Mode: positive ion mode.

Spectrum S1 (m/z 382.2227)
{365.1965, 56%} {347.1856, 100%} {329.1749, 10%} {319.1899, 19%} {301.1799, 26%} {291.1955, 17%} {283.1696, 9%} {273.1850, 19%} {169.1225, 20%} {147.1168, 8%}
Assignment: Ion C20H32NO6+, likely [M+NH4]+ of C20H28O6; structure open. Retention time: 7.9 min.
Peaks: 147.1168 C11H15+; 169.1225 C10H17O2+; 273.1850 C18H25O2+ (loss of C2H7NO4); 283.1696 C19H23O2+ (loss of CH9NO4); 291.1955 C18H27O3+ (loss of C2H5NO3); 301.1799 C19H25O3+ (loss of CH7NO3); 319.1899 C19H27O4+ (loss of CH5NO2); 329.1749 C20H25O4+ (loss of 2 H2O + NH3); 347.1856 C20H27O5+ (loss of H2O + NH3); 365.1965 C20H29O6+ (loss of NH3)

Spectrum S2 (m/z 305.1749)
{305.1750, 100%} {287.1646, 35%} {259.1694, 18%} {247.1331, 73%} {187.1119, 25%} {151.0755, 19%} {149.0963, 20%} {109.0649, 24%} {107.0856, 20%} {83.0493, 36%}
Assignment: Ion formula C18H25O4+; adduct and structure open. Retention time: 7.9 min.
Peaks: 83.0493 C5H7O+; 107.0856 C8H11+ (loss of C10H14O4); 109.0649 C7H9O+ (loss of C11H16O3); 149.0963 C10H13O+ (loss of C8H12O3); 151.0755 C9H11O2+ (loss of C9H14O2); 187.1119 C13H15O+ (loss of C5H10O3); 247.1331 C15H19O3+ (loss of C3H6O); 259.1694 C17H23O2+ (loss of CH2O2); 287.1646 C18H23O3+ (loss of H2O); 305.1750 precursor

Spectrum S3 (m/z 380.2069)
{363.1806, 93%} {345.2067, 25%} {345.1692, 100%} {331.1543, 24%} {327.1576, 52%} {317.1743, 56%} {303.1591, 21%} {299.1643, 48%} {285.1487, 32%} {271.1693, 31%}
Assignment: Ion C20H30NO6+, likely [M+NH4]+ of C20H26O6; structure open. Retention time: 8.0 min.
Peaks: 271.1693 C18H23O2+ (loss of C2H7NO4); 285.1487 C18H21O3+ (loss of C2H9NO3); 299.1643 C19H23O3+ (loss of CH7NO3); 303.1591 C18H23O4+ (loss of C2H7NO2); 317.1743 C19H25O4+ (loss of CH5NO2); 331.1543 C19H23O5+ (loss of CH7NO); 345.1692 C20H25O5+ (loss of H2O + NH3); 363.1806 C20H27O6+ (loss of NH3)

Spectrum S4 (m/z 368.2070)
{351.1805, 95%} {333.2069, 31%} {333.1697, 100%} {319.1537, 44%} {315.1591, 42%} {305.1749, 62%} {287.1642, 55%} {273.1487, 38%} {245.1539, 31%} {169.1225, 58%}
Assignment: Ion C19H30NO6+, likely [M+NH4]+ of C19H26O6; structure open. Retention time: 8.0 min.
Peaks: 169.1225 C10H17O2+ (loss of C9H13NO4); 245.1539 C16H21O2+ (loss of C3H9NO4); 273.1487 C17H21O3+ (loss of C2H9NO3); 287.1642 C18H23O3+ (loss of CH7NO3); 305.1749 C18H25O4+ (loss of CH5NO2); 315.1591 C19H23O4+ (loss of 2 H2O + NH3); 319.1537 C18H23O5+ (loss of CH7NO); 333.1697 C19H25O5+ (loss of H2O + NH3); 351.1805 C19H27O6+ (loss of NH3)

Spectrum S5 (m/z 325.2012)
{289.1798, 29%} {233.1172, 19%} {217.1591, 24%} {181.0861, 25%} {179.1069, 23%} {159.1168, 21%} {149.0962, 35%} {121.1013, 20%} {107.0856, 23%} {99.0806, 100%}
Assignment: Ion formula C18H29O5+; adduct and structure open. Retention time: 8.0 min.
Peaks: 99.0806 C6H11O+; 107.0856 C8H11+; 121.1013 C9H13+; 149.0962 C10H13O+ (loss of C8H16O4); 159.1168 C12H15+ (loss of C6H14O5); 179.1069 C11H15O2+ (loss of C7H14O3); 181.0861 C10H13O3+ (loss of C8H16O2); 217.1591 C15H21O+ (loss of C3H8O4); 289.1798 C18H25O3+ (loss of 2 H2O)

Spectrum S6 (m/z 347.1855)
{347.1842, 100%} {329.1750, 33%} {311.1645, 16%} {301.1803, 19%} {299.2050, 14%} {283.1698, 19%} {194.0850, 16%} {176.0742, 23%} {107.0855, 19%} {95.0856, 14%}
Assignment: Ion formula C20H27O5+; adduct and structure open. Retention time: 8.0 min.
Peaks: 95.0856 C7H11+; 107.0855 C8H11+; 283.1698 C19H23O2+ (loss of CH2O2 + H2O); 301.1803 C19H25O3+ (loss of CH2O2); 311.1645 C20H23O3+ (loss of 2 H2O); 329.1750 C20H25O4+ (loss of H2O); 347.1842 precursor

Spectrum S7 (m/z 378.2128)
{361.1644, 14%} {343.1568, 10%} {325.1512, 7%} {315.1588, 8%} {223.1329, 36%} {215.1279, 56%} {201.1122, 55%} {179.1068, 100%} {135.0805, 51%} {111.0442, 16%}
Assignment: Ion C17H32NO8+, likely [M+NH4]+ of C17H28O8; structure open. Retention time: 8.0 min.
Peaks: 111.0442 C6H7O2+; 135.0805 C9H11O+; 179.1068 C11H15O2+ (loss of C6H17NO6); 201.1122 C10H17O4+ (loss of C7H15NO4); 215.1279 C11H19O4+ (loss of C6H13NO4)

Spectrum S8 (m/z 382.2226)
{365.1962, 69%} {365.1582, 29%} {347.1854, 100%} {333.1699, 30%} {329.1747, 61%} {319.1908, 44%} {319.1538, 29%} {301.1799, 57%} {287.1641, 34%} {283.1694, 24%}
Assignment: Ion C20H32NO6+, likely [M+NH4]+ of C20H28O6; structure open. Retention time: 8.0 min.
Peaks: 283.1694 C19H23O2+ (loss of CH9NO4); 287.1641 C18H23O3+ (loss of C2H9NO3); 301.1799 C19H25O3+ (loss of CH7NO3); 319.1538 C18H23O5+ (loss of C2H9NO); 319.1908 C19H27O4+ (loss of CH5NO2); 329.1747 C20H25O4+ (loss of 2 H2O + NH3); 333.1699 C19H25O5+ (loss of CH7NO); 347.1854 C20H27O5+ (loss of H2O + NH3); 365.1962 C20H29O6+ (loss of NH3)

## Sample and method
Source given for the study: Ocean Environmental Samples
Instrument: Q Exactive
Method: Q Exactive
Dataset: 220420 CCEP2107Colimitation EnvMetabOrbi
Tags: Ocean
